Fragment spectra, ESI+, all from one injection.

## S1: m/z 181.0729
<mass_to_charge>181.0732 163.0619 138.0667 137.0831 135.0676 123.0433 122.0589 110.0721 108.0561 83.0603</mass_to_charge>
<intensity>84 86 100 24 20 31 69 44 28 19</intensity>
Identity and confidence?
C7H8N4O2, [M+H]+: Theobromine or an isomer (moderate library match). c12c(=O)[nH]c(=O)n(C)c1ncn2C. (Imidazopyrimidines). It comes off at 55 s.
Peak assignments: m/z 181.0732 C7H9N4O2+ precursor; m/z 163.0619 C7H7N4O+ (H2O lost); m/z 138.0667 C6H8N3O+ (HNCO lost); m/z 137.0831 C6H9N4+ (CO2 lost); m/z 135.0676 C6H7N4+ (CH2O2 lost); m/z 110.0721 C5H8N3+ (C2HNO2 lost); m/z 108.0561 C5H6N3+ (C2H3NO2 lost); m/z 83.0603 C4H7N2+ (C3H2N2O2 lost)

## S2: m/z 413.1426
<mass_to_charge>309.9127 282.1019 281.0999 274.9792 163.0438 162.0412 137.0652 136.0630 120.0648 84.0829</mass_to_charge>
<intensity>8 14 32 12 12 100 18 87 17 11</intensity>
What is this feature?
Formula C15H20N6O8, ion [M+H]+. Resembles N6-Threonylcarbamoyladenosine (CC(O)C(NC(=O)Nc1ncnc2c1ncn2C1OC(CO)C(O)C1O)C(=O)O) but not peak for peak; possibly an isomer. Class: Purine nucleosides. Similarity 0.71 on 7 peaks. It comes off at 156 s.
Peak assignments: m/z 281.0999 C10H13N6O4+ (C5H8O4 lost); m/z 136.0630 C5H6N5+; m/z 120.0648 C4H10NO3+

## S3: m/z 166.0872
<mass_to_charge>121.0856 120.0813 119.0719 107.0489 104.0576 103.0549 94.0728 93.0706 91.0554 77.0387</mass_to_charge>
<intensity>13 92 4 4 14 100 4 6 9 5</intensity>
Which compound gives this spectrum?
[M+H]+ of C9H11NO2. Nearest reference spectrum Phenylalanine, NC(Cc1ccccc1)C(=O)O; the fit is partial, so an isomer is as likely. Class: Organic acids and derivatives / Carboxylic acids and derivatives. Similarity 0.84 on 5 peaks. It comes off at 37 s.
Peak assignments: m/z 120.0813 C8H10N+ (CH2O2 lost); m/z 103.0549 C8H7+ (CH5NO2 lost); m/z 93.0706 C7H9+ (C2H3NO2 lost); m/z 91.0554 C7H7+ (C2H5NO2 lost)

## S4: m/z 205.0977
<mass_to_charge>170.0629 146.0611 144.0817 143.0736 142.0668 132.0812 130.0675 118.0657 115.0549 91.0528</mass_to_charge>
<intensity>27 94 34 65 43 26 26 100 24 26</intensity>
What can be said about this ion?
Level 3: C11H12N2O2 | [M+H]+ | Tryptophan or isomer | c1ccc2[nH]cc(CC(N)C(=O)O)c2c1. Belongs to Organoheterocyclic compounds / Indoles and derivatives. It comes off at 77 s.
Peak assignments: m/z 146.0611 C9H8NO+ (C2H5NO lost); m/z 144.0817 C10H10N+ (CH3NO2 lost); m/z 142.0668 C10H8N+ (CH5NO2 lost); m/z 132.0812 C9H10N+ (C2H3NO2 lost); m/z 118.0657 C8H8N+ (C3H5NO2 lost); m/z 115.0549 C9H7+ (C2H6N2O2 lost); m/z 91.0528 C7H7+ (C4H6N2O2 lost)

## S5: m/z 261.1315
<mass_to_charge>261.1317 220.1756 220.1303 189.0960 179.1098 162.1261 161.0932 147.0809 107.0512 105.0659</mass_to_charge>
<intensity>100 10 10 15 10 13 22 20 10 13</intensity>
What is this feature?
No confident match or formula. It comes off at 840 s.

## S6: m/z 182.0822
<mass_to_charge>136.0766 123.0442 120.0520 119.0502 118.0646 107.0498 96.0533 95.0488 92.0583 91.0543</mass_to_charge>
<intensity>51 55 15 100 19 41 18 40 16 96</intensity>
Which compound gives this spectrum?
Formula C9H11NO3, ion [M+H]+. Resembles Tyrosine (NC(Cc1ccc(O)cc1)C(=O)O) but not peak for peak; possibly an isomer. It comes off at 26 s.
Peak assignments: m/z 136.0766 C8H10NO+ (CH2O2 lost); m/z 123.0442 C7H7O2+ (C2H5NO lost); m/z 119.0502 C8H7O+ (CH5NO2 lost); m/z 107.0498 C7H7O+ (C2H5NO2 lost); m/z 95.0488 C6H7O+ (C3H5NO2 lost); m/z 91.0543 C7H7+ (C2H5NO3 lost)

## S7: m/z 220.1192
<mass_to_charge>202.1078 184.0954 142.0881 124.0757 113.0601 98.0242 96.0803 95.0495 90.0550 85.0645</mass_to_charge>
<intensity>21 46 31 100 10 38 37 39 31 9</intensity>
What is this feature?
Best structure, with high confidence: pantothenic acid, CC(C)(CO)C(O)C(=O)NCCC(=O)O (C9H17NO5, [M+H]+). Estimated probability 0.90. It comes off at 45 s.
Peak assignments: m/z 202.1078 C9H16NO4+ (H2O lost); m/z 184.0954 C9H14NO3+ (2 H2O lost); m/z 142.0881 C7H12NO2+ (C2H6O3 lost); m/z 124.0757 C7H10NO+ (C2H8O4 lost); m/z 113.0601 C6H9O2+ (C3H9NO3 lost); m/z 98.0242 C4H4NO2+ (C5H14O3 lost); m/z 96.0803 C6H10N+ (C3H8O5 lost); m/z 95.0495 C6H7O+ (C3H11NO4 lost); m/z 90.0550 C3H8NO2+ (C6H10O3 lost); m/z 85.0645 C5H9O+ (C4H9NO4 lost)
Candidates for C9H17NO5 [M+H]+, with the chance of each: pantothenic acid, CC(C)(CO)C(O)C(=O)NCCC(=O)O (0.90); none of these (0.10)

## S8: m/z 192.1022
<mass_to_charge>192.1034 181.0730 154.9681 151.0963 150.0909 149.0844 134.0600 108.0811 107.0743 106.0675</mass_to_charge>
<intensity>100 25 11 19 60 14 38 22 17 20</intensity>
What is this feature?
The ion is C11H14NO2+. Estimated probability 1.00. It comes off at 156 s.
Peak assignments: m/z 192.1034 C11H14NO2+ precursor; m/z 150.0909 C9H12NO+ (C2H2O lost); m/z 134.0600 C8H8NO+ (C3H6O lost); m/z 108.0811 C7H10N+ (C4H4O2 lost)

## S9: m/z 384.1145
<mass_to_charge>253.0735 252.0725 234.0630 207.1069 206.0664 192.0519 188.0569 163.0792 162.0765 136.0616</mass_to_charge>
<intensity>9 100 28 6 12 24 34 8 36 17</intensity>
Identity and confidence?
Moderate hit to S-N6-succinyladenosine, OC(=O)CC(Nc1ncnc2c1ncn2C1OC(CO)C(O)C1O)C(=O)O; C14H17N5O8 as [M+H]+. The formula is firmer than the structure. Belongs to Nucleosides, nucleotides, and analogues > Purine nucleosides. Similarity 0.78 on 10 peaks. It comes off at 58 s.

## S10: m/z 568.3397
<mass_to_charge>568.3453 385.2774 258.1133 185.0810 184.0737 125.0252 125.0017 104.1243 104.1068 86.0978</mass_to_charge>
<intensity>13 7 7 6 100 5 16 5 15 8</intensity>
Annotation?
Lipid: LPC 22:6 (C30H50NO7P, [M+H]+). It comes off at 386 s.
Peak assignments: m/z 568.3453 C30H51NO7P+ precursor; m/z 185.0810 C9H13O4+; m/z 184.0737 C5H15NO4P+; m/z 125.0252 C6H5O3+; m/z 125.0017 C2H6O4P+; m/z 104.1068 C5H14NO+; m/z 86.0978 C5H12N+

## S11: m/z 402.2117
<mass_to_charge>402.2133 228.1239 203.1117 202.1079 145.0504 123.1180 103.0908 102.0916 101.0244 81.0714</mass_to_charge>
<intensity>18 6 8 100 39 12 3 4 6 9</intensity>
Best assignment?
Likely formula C19H31NO8 ([M+H]+, ion C19H32NO8+). Likely class: Carboxylic acids and derivatives. Estimated probability 0.94. It comes off at 157 s.
Peak assignments: m/z 402.2133 C19H32NO8+ precursor; m/z 228.1239 C11H18NO4+ (C8H14O4 lost); m/z 202.1079 C9H16NO4+; m/z 145.0504 C6H9O4+; m/z 123.1180 C9H15+; m/z 102.0916 C5H12NO+; m/z 101.0244 C4H5O3+; m/z 81.0714 C6H9+
Candidates for C19H31NO8 [M+H]+, with the chance of each: CC1(C)CC(OC(=O)CCC(=O)O)CC(C)(C)N1CCOC(=O)CCC(=O)O (in silico) (0.22); none of these (0.78)

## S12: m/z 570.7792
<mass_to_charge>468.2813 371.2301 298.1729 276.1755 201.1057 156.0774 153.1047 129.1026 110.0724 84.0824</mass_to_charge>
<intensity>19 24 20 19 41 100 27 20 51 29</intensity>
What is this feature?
Not annotated. It comes off at 192 s.

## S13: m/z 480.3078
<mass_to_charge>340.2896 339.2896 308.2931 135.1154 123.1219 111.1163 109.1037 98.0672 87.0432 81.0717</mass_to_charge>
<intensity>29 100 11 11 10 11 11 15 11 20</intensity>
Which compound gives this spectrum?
[M+H]+ of LPE 18:1, C23H46NO7P (rule-based lipid annotation). It comes off at 397 s.
Peak assignments: m/z 339.2896 C21H39O3+ (C2H8NO4P lost); m/z 308.2931 C20H38NO+ (C3H9O6P lost); m/z 111.1163 C8H15+; m/z 87.0432 C4H7O2+; m/z 81.0717 C6H9+

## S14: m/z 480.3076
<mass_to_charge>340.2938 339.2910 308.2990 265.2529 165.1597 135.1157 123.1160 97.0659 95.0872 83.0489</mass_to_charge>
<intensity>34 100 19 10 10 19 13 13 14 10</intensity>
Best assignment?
lysophosphatidylethanolamine; LPE 18:1; C23H46NO7P; [M+H]+. It comes off at 399 s.
Peak assignments: m/z 339.2910 C21H39O3+ (C2H8NO4P lost); m/z 265.2529 C18H33O+; m/z 135.1157 C10H15+; m/z 123.1160 C9H15+; m/z 97.0659 C6H9O+; m/z 95.0872 C7H11+; m/z 83.0489 C5H7O+

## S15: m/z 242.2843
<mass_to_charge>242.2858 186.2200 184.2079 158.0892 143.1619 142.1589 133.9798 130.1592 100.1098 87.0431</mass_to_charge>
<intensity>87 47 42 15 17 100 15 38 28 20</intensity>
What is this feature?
The ion is C16H36N+. Estimated probability 0.99. It comes off at 841 s.
Peak assignments: m/z 242.2858 C16H36N+ precursor; m/z 184.2079 C12H26N+ (C4H10 lost); m/z 142.1589 C9H20N+ (C7H16 lost); m/z 130.1592 C8H20N+ (C8H16 lost)

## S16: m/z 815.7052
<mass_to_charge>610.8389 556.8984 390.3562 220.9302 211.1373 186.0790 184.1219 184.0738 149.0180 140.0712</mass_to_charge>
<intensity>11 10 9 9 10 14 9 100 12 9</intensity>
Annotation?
Fragments are those of a sphingomyelin. Mass fits SM 42:1;O2, C47H95N2O6P, as [M+H]+. It comes off at 398 s.
Peak assignments: m/z 184.0738 C5H15NO4P+; m/z 140.0712 C7H10NO2+

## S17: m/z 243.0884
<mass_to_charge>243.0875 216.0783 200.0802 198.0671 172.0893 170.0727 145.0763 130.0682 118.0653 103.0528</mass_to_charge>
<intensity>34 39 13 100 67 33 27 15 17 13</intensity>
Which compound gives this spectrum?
Best structure, with high confidence: lumichrome, Cc1cc2nc3[nH]c(=O)[nH]c(=O)c3nc2cc1C (C12H10N4O2, [M+H]+). Likely class: Pteridines and derivatives. Estimated probability 0.90. It comes off at 224 s.
Peak assignments: m/z 243.0875 C12H11N4O2+ precursor; m/z 216.0783 C11H10N3O2+ (HCN lost); m/z 198.0671 C11H8N3O+ (CH3NO lost); m/z 170.0727 C10H8N3+ (C2H3NO2 lost); m/z 145.0763 C9H9N2+ (C3H2N2O2 lost); m/z 118.0653 C8H8N+ (C4H3N3O2 lost); m/z 103.0528 C8H7+ (C4H4N4O2 lost)
Candidates for C12H10N4O2 [M+H]+, with the chance of each: lumichrome, Cc1cc2nc3[nH]c(=O)[nH]c(=O)c3nc2cc1C (0.90); none of these (0.10)

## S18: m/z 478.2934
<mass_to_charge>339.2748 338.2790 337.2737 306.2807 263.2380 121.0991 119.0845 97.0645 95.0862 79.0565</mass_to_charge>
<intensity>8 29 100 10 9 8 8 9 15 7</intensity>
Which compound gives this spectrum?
lysophosphatidylethanolamine; LPE 18:2; C23H44NO7P; [M+H]+. It comes off at 378 s.
Peak assignments: m/z 337.2737 C21H37O3+ (C2H8NO4P lost); m/z 306.2807 C20H36NO+ (C3H9O6P lost); m/z 263.2380 C18H31O+; m/z 119.0845 C9H11+; m/z 97.0645 C6H9O+; m/z 95.0862 C7H11+

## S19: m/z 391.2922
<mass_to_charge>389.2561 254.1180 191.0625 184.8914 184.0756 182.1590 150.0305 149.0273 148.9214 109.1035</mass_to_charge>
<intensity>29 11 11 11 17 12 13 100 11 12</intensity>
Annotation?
Unassigned. It comes off at 572 s.

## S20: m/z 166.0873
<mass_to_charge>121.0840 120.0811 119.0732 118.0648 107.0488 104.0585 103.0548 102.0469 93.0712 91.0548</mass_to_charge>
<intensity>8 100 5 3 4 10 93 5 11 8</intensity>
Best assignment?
Level 2: Phenylalanine | C9H11NO2 | [M+H]+ | NC(Cc1ccccc1)C(=O)O. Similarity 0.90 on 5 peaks. It comes off at 39 s.
Peak assignments: m/z 120.0811 C8H10N+ phenylalanine immonium; m/z 103.0548 C8H7+ (CH5NO2 lost); m/z 93.0712 C7H9+ (piece *Cc1ccccc1); m/z 91.0548 C7H7+ benzyl/tropylium

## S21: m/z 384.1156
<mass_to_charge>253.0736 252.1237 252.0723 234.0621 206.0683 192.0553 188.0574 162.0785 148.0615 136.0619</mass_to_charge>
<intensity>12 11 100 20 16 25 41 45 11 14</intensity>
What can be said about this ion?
Tentative: S-N6-succinyladenosine (C14H17N5O8, [M+H]+), O=C(O)CC(Nc1ncnc2c1ncn2C1OC(CO)C(O)C1O)C(=O)O, or a close isomer. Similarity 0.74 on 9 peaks. It comes off at 56 s.
Peak assignments: m/z 162.0785 C7H8N5+

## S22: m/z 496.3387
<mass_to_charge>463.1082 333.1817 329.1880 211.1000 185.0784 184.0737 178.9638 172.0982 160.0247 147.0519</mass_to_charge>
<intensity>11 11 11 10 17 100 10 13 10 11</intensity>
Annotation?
Lipid: LPC 16:0 (C24H50NO7P, [M+H]+). It comes off at 394 s.
Peak assignments: m/z 184.0737 C5H15NO4P+; m/z 172.0982 C8H14NO3+

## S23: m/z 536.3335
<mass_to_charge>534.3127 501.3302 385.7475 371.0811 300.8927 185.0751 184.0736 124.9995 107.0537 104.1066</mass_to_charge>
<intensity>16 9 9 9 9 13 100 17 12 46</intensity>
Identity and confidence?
The ion is C26H51NO8P+. Estimated probability 0.93. It comes off at 329 s.
Peak assignments: m/z 184.0736 C5H15NO4P+; m/z 124.9995 C2H6O4P+; m/z 104.1066 C5H14NO+

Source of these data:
Organism: Homo sapiens
Mass spectrometer: maXis
Study design: Untargeted LC-MS metabolomics of human breast milk samples to detect maternal drugs and dietary compounds in milk. The runs are milk samples from mothers plus blanks; there is no experimental group design.
Material: breast milk
Method: RPLC positive mode, maXis impact HD
Study: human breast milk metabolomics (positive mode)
